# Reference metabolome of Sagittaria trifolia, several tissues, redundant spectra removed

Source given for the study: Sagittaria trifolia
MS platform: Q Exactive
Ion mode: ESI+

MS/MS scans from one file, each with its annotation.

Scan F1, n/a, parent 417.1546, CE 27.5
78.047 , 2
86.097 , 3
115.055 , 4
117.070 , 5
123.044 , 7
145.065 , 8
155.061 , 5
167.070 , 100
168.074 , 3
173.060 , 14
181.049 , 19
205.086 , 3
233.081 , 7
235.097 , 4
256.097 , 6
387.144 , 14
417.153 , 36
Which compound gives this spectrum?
The ion is C22H25O8+. Confidence 0.99.
Peak assignments: 417.153 = C22H25O8+ precursor; 387.144 = C21H23O7+ loss of CH2O; 233.081 = C13H13O4+; 181.049 = C9H9O4+; 173.060 = C11H9O2+; 167.070 = C9H11O3+; 145.065 = C10H9O+; 123.044 = C7H7O2+; 117.070 = C9H9+
Possible structures for C22H26O9 [M+H-H2O]+ (probability): Ciwujiatone, COc1cc(C(=O)C2COC(c3cc(OC)c(O)c(OC)c3)C2CO)cc(OC)c1O: 0.34; other: 0.66

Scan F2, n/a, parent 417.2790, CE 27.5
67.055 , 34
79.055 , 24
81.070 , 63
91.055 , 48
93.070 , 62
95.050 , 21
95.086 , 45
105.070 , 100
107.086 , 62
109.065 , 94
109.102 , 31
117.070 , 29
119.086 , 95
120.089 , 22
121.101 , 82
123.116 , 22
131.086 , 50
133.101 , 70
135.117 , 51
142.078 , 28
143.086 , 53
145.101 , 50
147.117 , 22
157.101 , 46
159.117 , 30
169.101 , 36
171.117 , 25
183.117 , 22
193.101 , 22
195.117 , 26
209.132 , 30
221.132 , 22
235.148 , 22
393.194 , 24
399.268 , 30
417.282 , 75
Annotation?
Ion formula probably C29H37O2+. Confidence 0.77.
Peak assignments: 417.282 = C29H37O2+ precursor; 399.268 = C29H35O+ loss of H2O; 235.148 = C18H19+; 221.132 = C17H17+; 209.132 = C16H17+; 195.117 = C15H15+; 193.101 = C15H13+; 183.117 = C14H15+; 171.117 = C13H15+; 169.101 = C13H13+; 159.117 = C12H15+; 157.101 = C12H13+; 147.117 = C11H15+; 145.101 = C11H13+; 143.086 = C11H11+; 142.078 = C11H10+•; 135.117 = C10H15+; 133.101 = C10H13+; 131.086 = C10H11+; 123.116 = C9H15+; 121.101 = C9H13+; 119.086 = C9H11+; 117.070 = C9H9+; 109.102 = C8H13+; 109.065 = C7H9O+; 107.086 = C8H11+; 105.070 = C8H9+; 95.086 = C7H11+; 95.050 = C6H7O+; 93.070 = C7H9+; 91.055 = C7H7+; 81.070 = C6H9+; 79.055 = C6H7+; 67.055 = C5H7+

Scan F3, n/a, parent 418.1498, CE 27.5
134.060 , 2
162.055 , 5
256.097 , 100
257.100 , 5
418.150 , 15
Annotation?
Likely formula C21H23NO8 ([M+H]+, ion C21H24NO8+). Confidence 0.94.
Peak assignments: 418.150 = C21H24NO8+ precursor; 256.097 = C15H14NO3+; 162.055 = C9H8NO2+

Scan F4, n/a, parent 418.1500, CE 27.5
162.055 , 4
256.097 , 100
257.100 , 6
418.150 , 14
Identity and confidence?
Likely formula C21H23NO8 ([M+H]+, ion C21H24NO8+). Confidence 0.94.
Peak assignments: 418.150 = C21H24NO8+ precursor; 256.097 = C15H14NO3+; 162.055 = C9H8NO2+

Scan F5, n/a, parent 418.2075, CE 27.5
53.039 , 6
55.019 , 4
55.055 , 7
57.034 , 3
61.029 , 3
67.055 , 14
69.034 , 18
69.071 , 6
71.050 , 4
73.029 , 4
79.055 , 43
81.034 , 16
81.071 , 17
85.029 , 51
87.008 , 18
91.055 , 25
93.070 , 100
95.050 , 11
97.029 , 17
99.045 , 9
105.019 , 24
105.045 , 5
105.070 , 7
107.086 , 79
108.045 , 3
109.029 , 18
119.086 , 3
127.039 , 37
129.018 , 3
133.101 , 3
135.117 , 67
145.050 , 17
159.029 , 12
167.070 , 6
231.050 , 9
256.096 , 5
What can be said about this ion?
Likely formula C19H28O9 ([M+NH4]+, ion C19H32NO9+). Confidence 0.96.
Peak assignments: 231.050 = C9H11O7+; 167.070 = C9H11O3+; 159.029 = C6H7O5+; 145.050 = C6H9O4+; 135.117 = C10H15+; 127.039 = C6H7O3+; 109.029 = C6H5O2+; 107.086 = C8H11+; 105.070 = C8H9+; 105.019 = C3H5O4+; 99.045 = C5H7O2+; 97.029 = C5H5O2+; 95.050 = C6H7O+; 93.070 = C7H9+; 91.055 = C7H7+; 87.008 = C3H3O3+; 85.029 = C4H5O2+; 81.071 = C6H9+; 81.034 = C5H5O+; 79.055 = C6H7+; 69.071 = C5H9+; 69.034 = C4H5O+; 67.055 = C5H7+; 55.055 = C4H7+; 55.019 = C3H3O+; 53.039 = C4H5+

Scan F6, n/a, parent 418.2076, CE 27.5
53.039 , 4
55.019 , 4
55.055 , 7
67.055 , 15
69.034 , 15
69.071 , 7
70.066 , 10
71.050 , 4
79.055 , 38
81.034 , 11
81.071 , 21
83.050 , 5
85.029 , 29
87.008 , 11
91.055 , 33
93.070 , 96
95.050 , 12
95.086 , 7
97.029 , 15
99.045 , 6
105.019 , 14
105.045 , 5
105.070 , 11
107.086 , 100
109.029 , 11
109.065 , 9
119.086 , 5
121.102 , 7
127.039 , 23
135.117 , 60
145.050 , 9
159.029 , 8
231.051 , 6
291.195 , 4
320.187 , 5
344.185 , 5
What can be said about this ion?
Likely formula C19H28O9 ([M+NH4]+, ion C19H32NO9+). Confidence 0.96.
Peak assignments: 291.195 = C18H27O3+; 231.051 = C9H11O7+; 159.029 = C6H7O5+; 145.050 = C6H9O4+; 135.117 = C10H15+; 127.039 = C6H7O3+; 121.102 = C9H13+; 119.086 = C9H11+; 109.065 = C7H9O+; 109.029 = C6H5O2+; 107.086 = C8H11+; 105.070 = C8H9+; 105.019 = C3H5O4+; 99.045 = C5H7O2+; 97.029 = C5H5O2+; 95.086 = C7H11+; 95.050 = C6H7O+; 93.070 = C7H9+; 91.055 = C7H7+; 87.008 = C3H3O3+; 85.029 = C4H5O2+; 83.050 = C5H7O+; 81.071 = C6H9+; 81.034 = C5H5O+; 79.055 = C6H7+; 69.071 = C5H9+; 69.034 = C4H5O+; 67.055 = C5H7+; 55.055 = C4H7+; 55.019 = C3H3O+; 53.039 = C4H5+

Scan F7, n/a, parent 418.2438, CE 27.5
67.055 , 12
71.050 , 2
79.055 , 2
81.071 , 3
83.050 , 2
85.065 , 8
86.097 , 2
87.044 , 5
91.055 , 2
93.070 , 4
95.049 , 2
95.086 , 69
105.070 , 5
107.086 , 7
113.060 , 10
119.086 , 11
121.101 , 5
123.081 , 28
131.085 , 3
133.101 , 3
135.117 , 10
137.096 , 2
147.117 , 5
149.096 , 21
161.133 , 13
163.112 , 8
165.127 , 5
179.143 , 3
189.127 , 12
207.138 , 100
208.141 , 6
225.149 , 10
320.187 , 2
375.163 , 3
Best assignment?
Likely formula C20H32O8 ([M+NH4]+, ion C20H36NO8+). Confidence 0.99.
Peak assignments: 225.149 = C13H21O3+; 207.138 = C13H19O2+; 189.127 = C13H17O+; 165.127 = C11H17O+; 163.112 = C11H15O+; 161.133 = C12H17+; 149.096 = C10H13O+; 147.117 = C11H15+; 135.117 = C10H15+; 123.081 = C8H11O+; 121.101 = C9H13+; 119.086 = C9H11+; 113.060 = C6H9O2+; 107.086 = C8H11+; 105.070 = C8H9+; 95.086 = C7H11+; 87.044 = C4H7O2+; 85.065 = C5H9O+; 67.055 = C5H7+

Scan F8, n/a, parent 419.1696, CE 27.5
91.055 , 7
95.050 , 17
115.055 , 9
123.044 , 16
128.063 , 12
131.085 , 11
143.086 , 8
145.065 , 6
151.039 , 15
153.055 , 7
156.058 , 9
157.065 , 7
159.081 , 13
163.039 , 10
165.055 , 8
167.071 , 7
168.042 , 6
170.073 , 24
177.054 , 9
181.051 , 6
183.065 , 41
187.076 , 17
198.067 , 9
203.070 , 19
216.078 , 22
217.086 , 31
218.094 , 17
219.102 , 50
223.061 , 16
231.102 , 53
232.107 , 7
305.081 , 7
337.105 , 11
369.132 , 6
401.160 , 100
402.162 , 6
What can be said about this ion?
Likely formula C22H26O8 ([M+H]+, ion C22H27O8+). Confidence 0.82.
Peak assignments: 401.160 = C22H25O7+ loss of H2O; 305.081 = C19H13O4+; 231.102 = C14H15O3+; 223.061 = C11H11O5+; 219.102 = C13H15O3+; 218.094 = C13H14O3+•; 217.086 = C13H13O3+; 216.078 = C13H12O3+•; 203.070 = C12H11O3+; 187.076 = C12H11O2+; 183.065 = C9H11O4+; 181.051 = C9H9O4+; 177.054 = C10H9O3+; 170.073 = C12H10O+•; 167.071 = C9H11O3+; 165.055 = C9H9O3+; 163.039 = C9H7O3+; 159.081 = C11H11O+; 157.065 = C11H9O+; 153.055 = C8H9O3+; 151.039 = C8H7O3+; 145.065 = C10H9O+; 143.086 = C11H11+; 131.085 = C10H11+; 128.063 = C10H8+•; 123.044 = C7H7O2+; 115.055 = C9H7+; 95.050 = C6H7O+; 91.055 = C7H7+
Possible structures for C22H26O8 [M+H]+ (probability): syringaresinol, COc1cc(C2OCC3C(c4cc(OC)c(O)c(OC)c4)OCC23)cc(OC)c1O: 0.17; COc1cc2c(c(OC)c1O)C1c3c(cc(OC)c(O)c3OC)OCC(C2)C1CO: 0.09; COc1cc2c(c(OC)c1O)OCC1Cc3cc(OC)c(O)c(OC)c3C2C1CO: 0.07; other: 0.67

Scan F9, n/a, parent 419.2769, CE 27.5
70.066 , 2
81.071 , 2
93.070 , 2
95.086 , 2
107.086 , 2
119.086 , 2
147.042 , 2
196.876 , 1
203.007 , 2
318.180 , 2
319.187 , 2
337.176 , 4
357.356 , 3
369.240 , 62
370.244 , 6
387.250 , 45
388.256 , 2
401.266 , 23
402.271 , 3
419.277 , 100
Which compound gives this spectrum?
Likely formula C23H40O5 ([M+Na]+, ion C23H40NaO5+). Confidence 0.95.
Peak assignments: 419.277 = C23H40NaO5+ precursor; 401.266 = C23H38NaO4+ loss of H2O; 387.250 = C22H36NaO4+ loss of CH4O
Possible structures for C23H40O5 [M+Na]+ (probability): CCCCCCCCC(C)C(O)=CC(C)CCC=C(C(=O)OC)C(O)C(C)=O: 0.25; CCCCC(C)CC(O)C=CC1C(O)CC(=O)C1CCCCCCC(=O)OC: 0.05; CCCCC(C)(O)CC=CC1CCC(=O)C1CCCCCCC(=O)C(O)OC: 0.04; other: 0.66

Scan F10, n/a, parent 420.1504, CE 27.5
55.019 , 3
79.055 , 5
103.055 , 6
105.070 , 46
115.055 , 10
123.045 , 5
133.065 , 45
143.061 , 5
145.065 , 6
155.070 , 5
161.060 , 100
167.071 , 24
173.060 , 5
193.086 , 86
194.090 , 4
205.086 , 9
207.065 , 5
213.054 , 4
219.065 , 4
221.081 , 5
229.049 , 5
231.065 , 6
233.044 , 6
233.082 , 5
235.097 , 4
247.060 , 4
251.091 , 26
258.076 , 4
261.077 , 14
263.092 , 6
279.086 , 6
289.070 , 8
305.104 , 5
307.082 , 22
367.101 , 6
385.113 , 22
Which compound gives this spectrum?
Likely formula C17H22O11 ([M+NH4]+, ion C17H26NO11+). Class: Organooxygen compounds. Confidence 0.98.
Peak assignments: 385.113 = C17H21O10+ loss of H2O + NH3; 307.082 = C15H15O7+; 289.070 = C15H13O6+; 279.086 = C14H15O6+; 263.092 = C14H15O5+; 251.091 = C13H15O5+; 231.065 = C13H11O4+; 229.049 = C13H9O4+; 221.081 = C12H13O4+; 207.065 = C11H11O4+; 205.086 = C12H13O3+; 193.086 = C11H13O3+; 173.060 = C11H9O2+; 167.071 = C9H11O3+; 161.060 = C10H9O2+; 155.070 = C8H11O3+; 145.065 = C10H9O+; 133.065 = C9H9O+; 123.045 = C7H7O2+; 115.055 = C9H7+; 105.070 = C8H9+; 103.055 = C8H7+; 79.055 = C6H7+

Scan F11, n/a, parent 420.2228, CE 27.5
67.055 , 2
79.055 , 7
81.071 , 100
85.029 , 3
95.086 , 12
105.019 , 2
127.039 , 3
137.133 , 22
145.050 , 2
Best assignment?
Likely formula C19H30O9 ([M+NH4]+, ion C19H34NO9+). Confidence 0.98.
Peak assignments: 137.133 = C10H17+; 95.086 = C7H11+; 81.071 = C6H9+; 79.055 = C6H7+
Possible structures for C19H30O9 [M+NH4]+ (probability): C=CC(C)(CCC=C(C)C)OC1OC(COC(=O)CC(=O)O)C(O)C(O)C1O: 0.44; CC(C)=CCCC(C)=CCOC1OC(COC(=O)CC(=O)O)C(O)C(O)C1O: 0.33; other: 0.23

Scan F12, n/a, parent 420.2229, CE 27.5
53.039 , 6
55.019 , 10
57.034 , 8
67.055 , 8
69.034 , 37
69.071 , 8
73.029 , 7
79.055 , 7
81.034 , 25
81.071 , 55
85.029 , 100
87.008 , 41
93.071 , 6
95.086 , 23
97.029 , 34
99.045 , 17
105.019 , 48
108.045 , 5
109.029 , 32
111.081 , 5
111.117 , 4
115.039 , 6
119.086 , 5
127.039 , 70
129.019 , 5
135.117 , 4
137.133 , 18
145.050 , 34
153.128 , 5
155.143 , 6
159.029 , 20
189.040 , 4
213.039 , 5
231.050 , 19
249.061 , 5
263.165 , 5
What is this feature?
Likely formula C19H30O9 ([M+NH4]+, ion C19H34NO9+). Confidence 0.96.
Peak assignments: 263.165 = C16H23O3+; 249.061 = C9H13O8+; 231.050 = C9H11O7+; 213.039 = C9H9O6+; 189.040 = C7H9O6+; 159.029 = C6H7O5+; 155.143 = C10H19O+; 153.128 = C10H17O+; 145.050 = C6H9O4+; 137.133 = C10H17+; 135.117 = C10H15+; 129.019 = C5H5O4+; 127.039 = C6H7O3+; 119.086 = C9H11+; 115.039 = C5H7O3+; 111.117 = C8H15+; 111.081 = C7H11O+; 109.029 = C6H5O2+; 105.019 = C3H5O4+; 99.045 = C5H7O2+; 97.029 = C5H5O2+; 95.086 = C7H11+; 93.071 = C7H9+; 87.008 = C3H3O3+; 85.029 = C4H5O2+; 81.071 = C6H9+; 81.034 = C5H5O+; 79.055 = C6H7+; 73.029 = C3H5O2+; 69.071 = C5H9+; 69.034 = C4H5O+; 67.055 = C5H7+; 57.034 = C3H5O+; 55.019 = C3H3O+; 53.039 = C4H5+
Possible structures for C19H30O9 [M+NH4]+ (probability): CC(C)=CCCC(C)=CCOC1OC(COC(=O)CC(=O)O)C(O)C(O)C1O: 0.19; C=CC(C)(CCC=C(C)C)OC1OC(COC(=O)CC(=O)O)C(O)C(O)C1O: 0.16; other: 0.65

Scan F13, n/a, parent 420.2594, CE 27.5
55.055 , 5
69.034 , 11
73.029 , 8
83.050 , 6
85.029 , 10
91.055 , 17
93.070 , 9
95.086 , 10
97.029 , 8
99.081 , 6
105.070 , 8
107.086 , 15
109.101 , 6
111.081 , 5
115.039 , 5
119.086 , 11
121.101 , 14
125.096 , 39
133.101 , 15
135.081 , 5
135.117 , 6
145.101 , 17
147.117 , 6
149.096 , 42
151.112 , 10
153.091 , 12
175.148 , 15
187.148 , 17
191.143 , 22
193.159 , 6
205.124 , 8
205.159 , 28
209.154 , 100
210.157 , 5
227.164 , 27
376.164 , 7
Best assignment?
Likely formula C20H34O8 ([M+NH4]+, ion C20H38NO8+). Confidence 0.74.
Peak assignments: 227.164 = C13H23O3+; 209.154 = C13H21O2+; 205.159 = C14H21O+; 193.159 = C13H21O+; 191.143 = C13H19O+; 187.148 = C14H19+; 175.148 = C13H19+; 153.091 = C9H13O2+; 151.112 = C10H15O+; 149.096 = C10H13O+; 147.117 = C11H15+; 145.101 = C11H13+; 135.117 = C10H15+; 135.081 = C9H11O+; 133.101 = C10H13+; 125.096 = C8H13O+; 121.101 = C9H13+; 119.086 = C9H11+; 115.039 = C5H7O3+; 111.081 = C7H11O+; 109.101 = C8H13+; 107.086 = C8H11+; 105.070 = C8H9+; 99.081 = C6H11O+; 97.029 = C5H5O2+; 95.086 = C7H11+; 93.070 = C7H9+; 91.055 = C7H7+; 85.029 = C4H5O2+; 83.050 = C5H7O+; 73.029 = C3H5O2+; 69.034 = C4H5O+; 55.055 = C4H7+

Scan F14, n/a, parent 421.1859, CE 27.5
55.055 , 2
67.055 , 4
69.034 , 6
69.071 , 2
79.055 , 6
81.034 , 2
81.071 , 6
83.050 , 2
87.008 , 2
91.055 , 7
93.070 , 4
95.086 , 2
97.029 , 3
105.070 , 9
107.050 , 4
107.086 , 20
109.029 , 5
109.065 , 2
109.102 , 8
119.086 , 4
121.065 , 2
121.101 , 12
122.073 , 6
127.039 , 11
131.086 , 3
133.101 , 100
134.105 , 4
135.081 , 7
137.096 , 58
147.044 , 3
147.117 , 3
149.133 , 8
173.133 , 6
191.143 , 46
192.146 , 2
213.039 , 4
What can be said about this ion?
The ion is C22H29O8+. Confidence 0.93.
Peak assignments: 191.143 = C13H19O+; 173.133 = C13H17+; 149.133 = C11H17+; 137.096 = C9H13O+; 135.081 = C9H11O+; 133.101 = C10H13+; 127.039 = C6H7O3+; 121.101 = C9H13+; 119.086 = C9H11+; 109.102 = C8H13+; 109.029 = C6H5O2+; 107.086 = C8H11+; 105.070 = C8H9+; 93.070 = C7H9+; 91.055 = C7H7+; 81.071 = C6H9+; 79.055 = C6H7+; 69.034 = C4H5O+

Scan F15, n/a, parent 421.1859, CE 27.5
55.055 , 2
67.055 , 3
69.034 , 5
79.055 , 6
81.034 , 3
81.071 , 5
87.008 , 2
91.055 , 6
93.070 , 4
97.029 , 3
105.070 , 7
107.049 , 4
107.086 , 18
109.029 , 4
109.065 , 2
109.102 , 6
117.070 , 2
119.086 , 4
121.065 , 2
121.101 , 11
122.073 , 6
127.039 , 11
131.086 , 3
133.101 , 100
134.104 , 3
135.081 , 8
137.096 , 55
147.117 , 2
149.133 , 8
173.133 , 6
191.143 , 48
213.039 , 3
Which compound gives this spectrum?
The ion is C22H29O8+. Confidence 0.93.
Peak assignments: 191.143 = C13H19O+; 173.133 = C13H17+; 149.133 = C11H17+; 137.096 = C9H13O+; 135.081 = C9H11O+; 133.101 = C10H13+; 127.039 = C6H7O3+; 121.101 = C9H13+; 109.102 = C8H13+; 109.029 = C6H5O2+; 107.086 = C8H11+; 105.070 = C8H9+; 91.055 = C7H7+; 81.071 = C6H9+; 79.055 = C6H7+; 69.034 = C4H5O+

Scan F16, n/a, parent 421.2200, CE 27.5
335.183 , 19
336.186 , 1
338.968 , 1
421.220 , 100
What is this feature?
The ion is C21H34NaO7+. Confidence 0.91.
Peak assignments: 421.220 = C21H34NaO7+ precursor; 335.183 = C17H28NaO5+ loss of C4H6O2

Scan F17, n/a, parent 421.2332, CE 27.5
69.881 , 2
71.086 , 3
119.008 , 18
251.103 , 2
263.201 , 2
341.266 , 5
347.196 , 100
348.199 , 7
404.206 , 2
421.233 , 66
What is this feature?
No confident match or formula.

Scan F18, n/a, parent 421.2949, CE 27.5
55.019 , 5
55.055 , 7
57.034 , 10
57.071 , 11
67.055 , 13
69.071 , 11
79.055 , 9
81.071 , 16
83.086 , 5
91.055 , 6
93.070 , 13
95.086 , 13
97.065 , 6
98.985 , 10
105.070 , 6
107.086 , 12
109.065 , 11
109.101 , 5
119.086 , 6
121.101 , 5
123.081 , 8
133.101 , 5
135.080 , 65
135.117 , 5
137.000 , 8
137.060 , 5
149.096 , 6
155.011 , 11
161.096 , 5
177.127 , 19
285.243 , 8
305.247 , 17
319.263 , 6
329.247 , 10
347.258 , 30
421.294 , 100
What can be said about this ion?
Ion formula probably C25H41O5+. Confidence 0.77.
Peak assignments: 421.294 = C25H41O5+ precursor; 347.258 = C22H35O3+ loss of C3H6O2; 329.247 = C22H33O2+ loss of C3H8O3; 319.263 = C21H35O2+; 305.247 = C20H33O2+; 285.243 = C17H33O3+; 177.127 = C12H17O+; 161.096 = C11H13O+; 149.096 = C10H13O+; 137.060 = C8H9O2+; 135.117 = C10H15+; 135.080 = C9H11O+; 133.101 = C10H13+; 123.081 = C8H11O+; 121.101 = C9H13+; 119.086 = C9H11+; 109.101 = C8H13+; 109.065 = C7H9O+; 107.086 = C8H11+; 105.070 = C8H9+; 97.065 = C6H9O+; 95.086 = C7H11+; 93.070 = C7H9+; 91.055 = C7H7+; 83.086 = C6H11+; 81.071 = C6H9+; 79.055 = C6H7+; 69.071 = C5H9+; 67.055 = C5H7+; 57.071 = C4H9+; 57.034 = C3H5O+; 55.055 = C4H7+; 55.019 = C3H3O+
